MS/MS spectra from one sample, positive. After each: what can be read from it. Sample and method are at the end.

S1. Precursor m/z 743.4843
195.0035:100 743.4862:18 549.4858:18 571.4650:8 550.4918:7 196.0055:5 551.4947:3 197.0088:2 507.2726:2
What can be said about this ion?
Ion C38H73NaO10P+, likely [M+Na]+ of C38H73O10P; structure open. Observed at 8.6 min.
Fragment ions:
  195.0035 C3H9NaO6P+
  549.4858 C33H66NaO4+
  743.4862 precursor

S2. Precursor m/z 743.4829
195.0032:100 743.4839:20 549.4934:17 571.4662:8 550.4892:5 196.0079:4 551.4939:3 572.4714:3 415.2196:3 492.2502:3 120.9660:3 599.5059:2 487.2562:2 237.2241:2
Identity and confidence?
Ion C38H73NaO10P+, likely [M+Na]+ of C38H73O10P; structure open. Observed at 8.6 min.
Fragment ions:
  195.0032 C3H9NaO6P+
  743.4839 precursor

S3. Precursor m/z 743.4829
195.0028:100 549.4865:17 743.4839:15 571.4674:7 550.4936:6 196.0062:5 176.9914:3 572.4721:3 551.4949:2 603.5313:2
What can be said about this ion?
Ion C38H73NaO10P+, likely [M+Na]+ of C38H73O10P; structure open. Observed at 8.0 min.
Fragment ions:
  195.0028 C3H9NaO6P+
  549.4865 C33H66NaO4+
  743.4839 precursor

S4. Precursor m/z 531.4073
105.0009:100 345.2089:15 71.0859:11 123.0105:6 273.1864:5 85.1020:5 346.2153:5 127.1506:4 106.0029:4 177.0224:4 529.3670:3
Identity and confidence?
Ion C30H59O5S+, likely [M+H]+ of C30H58O5S; structure open. Observed at 7.6 min.
Fragment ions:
  71.0859 C5H11+
  85.1020 C6H13+
  105.0009 C3H5O2S+
  273.1864 C18H25O2+
Possible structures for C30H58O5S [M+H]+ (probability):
  Didodecyl 3,3'-sulphinylbispropionate, CCCCCCCCCCCCOC(=O)CC[S+]([O-])CCC(=O)OCCCCCCCCCCCC (0.44)
  CCCCCCCCCCCCOC(=O)CCSCCC(=O)OCCCCCCC(O)CCCCC (0.04)
  CCCCCCCCCCCCOC(=O)CCSCC(O)C(=O)OCCCCCCCCCCCC (0.03)
  CCCCCCCCCCCCOC(=O)CCSCCC(=O)OCCCCCCCCCCCCO (in silico) (0.03)
  none of these (0.46)

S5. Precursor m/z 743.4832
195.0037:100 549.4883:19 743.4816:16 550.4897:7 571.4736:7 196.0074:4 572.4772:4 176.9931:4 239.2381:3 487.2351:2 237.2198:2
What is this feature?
Ion C38H73NaO10P+, likely [M+Na]+ of C38H73O10P; structure open. Observed at 8.0 min.
Fragment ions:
  195.0037 C3H9NaO6P+
  743.4816 precursor

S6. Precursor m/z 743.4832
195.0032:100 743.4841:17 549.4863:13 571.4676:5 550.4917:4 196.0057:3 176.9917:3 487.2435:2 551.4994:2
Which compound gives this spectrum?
Ion C38H73NaO10P+, likely [M+Na]+ of C38H73O10P; structure open. Observed at 8.1 min.
Fragment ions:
  195.0032 C3H9NaO6P+
  549.4863 C33H66NaO4+
  743.4841 precursor

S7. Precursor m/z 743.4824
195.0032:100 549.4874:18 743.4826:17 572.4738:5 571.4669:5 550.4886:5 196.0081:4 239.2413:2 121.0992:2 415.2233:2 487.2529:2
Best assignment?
Ion C38H73NaO10P+, likely [M+Na]+ of C38H73O10P; structure open. Observed at 8.6 min.
Fragment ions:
  195.0032 C3H9NaO6P+
  549.4874 C33H66NaO4+
  743.4826 precursor

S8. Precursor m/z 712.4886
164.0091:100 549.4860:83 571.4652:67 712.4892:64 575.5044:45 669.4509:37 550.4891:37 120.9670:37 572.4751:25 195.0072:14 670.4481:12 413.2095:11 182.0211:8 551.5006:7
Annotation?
Ion C37H72NNaO8P+, likely [M+Na]+ of C37H72NO8P; structure open. Observed at 7.9 min.
Fragment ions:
  164.0091 C2H8NNaO4P+
  413.2095 C19H35NaO6P+
  549.4860 C33H66NaO4+
  575.5044 C35H68NaO4+
  669.4509 C35H67NaO8P+
  712.4892 precursor

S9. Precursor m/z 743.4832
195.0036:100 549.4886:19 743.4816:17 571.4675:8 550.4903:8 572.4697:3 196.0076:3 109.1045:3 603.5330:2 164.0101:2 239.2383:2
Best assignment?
Ion C38H73NaO10P+, likely [M+Na]+ of C38H73O10P; structure open. Observed at 8.0 min.
Fragment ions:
  195.0036 C3H9NaO6P+
  743.4816 precursor

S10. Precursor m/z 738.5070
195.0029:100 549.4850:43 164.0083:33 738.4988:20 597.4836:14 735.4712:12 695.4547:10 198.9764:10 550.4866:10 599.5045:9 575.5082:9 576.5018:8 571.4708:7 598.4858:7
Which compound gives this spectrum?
[M+Na]+ of PE 34:2, C39H74NO8P. This ion alone may not settle the call. Observed at 7.7 min.
Fragment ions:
  164.0083 C2H8NNaO4P+
  195.0029 C3H9NaO6P+
  571.4708 C35H64NaO4+
  576.5018 C36H66NO4+
  598.4858 C38H64NO4+
  599.5045 C37H68NaO4+
  695.4547 C36H67NNaO8P+•
  738.4988 precursor

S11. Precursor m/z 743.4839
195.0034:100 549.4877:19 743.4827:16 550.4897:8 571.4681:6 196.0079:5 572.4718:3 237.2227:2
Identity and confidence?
Ion C38H73NaO10P+, likely [M+Na]+ of C38H73O10P; structure open. Class: Glycerophospholipids. Observed at 7.9 min.
Fragment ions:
  195.0034 C3H9NaO6P+
  549.4877 C33H66NaO4+
  743.4827 precursor

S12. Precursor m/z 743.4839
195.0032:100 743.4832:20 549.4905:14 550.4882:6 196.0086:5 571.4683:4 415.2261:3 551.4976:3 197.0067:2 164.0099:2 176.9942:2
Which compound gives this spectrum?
Ion C38H73NaO10P+, likely [M+Na]+ of C38H73O10P; structure open. Class: Glycerophospholipids. Observed at 8.6 min.
Fragment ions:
  195.0032 C3H9NaO6P+
  549.4905 C35H65O4+
  743.4832 precursor

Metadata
Organism or sample type: Escherichia coli
Instrument: impact HD
Genotype: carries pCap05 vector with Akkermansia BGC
Strain: BL21
Extract: methanol-water (4:1)
Project: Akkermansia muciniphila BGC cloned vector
